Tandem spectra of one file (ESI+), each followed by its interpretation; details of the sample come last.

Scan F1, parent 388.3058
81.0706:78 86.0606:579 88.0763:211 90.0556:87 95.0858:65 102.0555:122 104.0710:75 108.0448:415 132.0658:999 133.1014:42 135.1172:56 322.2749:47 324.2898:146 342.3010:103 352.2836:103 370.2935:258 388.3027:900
No annotation. Elutes at 5.5 min.

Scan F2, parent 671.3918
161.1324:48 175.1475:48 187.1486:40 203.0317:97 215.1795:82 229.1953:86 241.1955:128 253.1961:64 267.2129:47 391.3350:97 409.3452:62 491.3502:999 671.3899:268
No confident match or formula. Elutes at 7.5 min.

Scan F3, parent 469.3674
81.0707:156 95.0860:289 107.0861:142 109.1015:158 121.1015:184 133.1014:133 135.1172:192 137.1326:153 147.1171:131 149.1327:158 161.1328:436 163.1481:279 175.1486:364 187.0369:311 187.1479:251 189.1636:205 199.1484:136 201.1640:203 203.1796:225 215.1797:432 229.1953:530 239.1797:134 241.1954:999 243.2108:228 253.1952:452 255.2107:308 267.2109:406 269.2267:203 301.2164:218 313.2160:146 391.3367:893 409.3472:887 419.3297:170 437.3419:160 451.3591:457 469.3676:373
Ion C31H49O3+, likely [M+H]+ of C31H48O3; structure open. Class: Prenol lipids. Estimated probability 0.82. Elutes at 7.9 min.
Fragment ions: 469.3676 C31H49O3+ (precursor); 451.3591 C31H47O2+ loss of H2O; 437.3419 C30H45O2+ loss of CH4O; 409.3472 C29H45O+ loss of C2H4O2; 391.3367 C29H43+ loss of C2H6O3; 313.2160 C21H29O2+; 301.2164 C20H29O2+; 269.2267 C20H29+; 267.2109 C20H27+; 255.2107 C19H27+; 253.1952 C19H25+; 243.2108 C18H27+; 241.1954 C18H25+; 239.1797 C18H23+; 229.1953 C17H25+; 215.1797 C16H23+; 203.1796 C15H23+; 201.1640 C15H21+; 199.1484 C15H19+; 189.1636 C14H21+; 187.1479 C14H19+; 175.1486 C13H19+; 163.1481 C12H19+; 161.1328 C12H17+; 149.1327 C11H17+; 147.1171 C11H15+; 137.1326 C10H17+; 135.1172 C10H15+; 133.1014 C10H13+; 109.1015 C8H13+; 107.0861 C8H11+; 95.0860 C7H11+; 81.0707 C6H9+

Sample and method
Sample origin: Mus musculus
Instrument: Q Exactive
Treatment: normal diet (control)
Health: healthy
Material: feces
Method: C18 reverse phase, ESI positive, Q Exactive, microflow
Time: day 12
Extract: methanol-water (4:1)
Diet phase: returned to normal diet
Data set: 09182020 Mouse diet study microflow
Tags: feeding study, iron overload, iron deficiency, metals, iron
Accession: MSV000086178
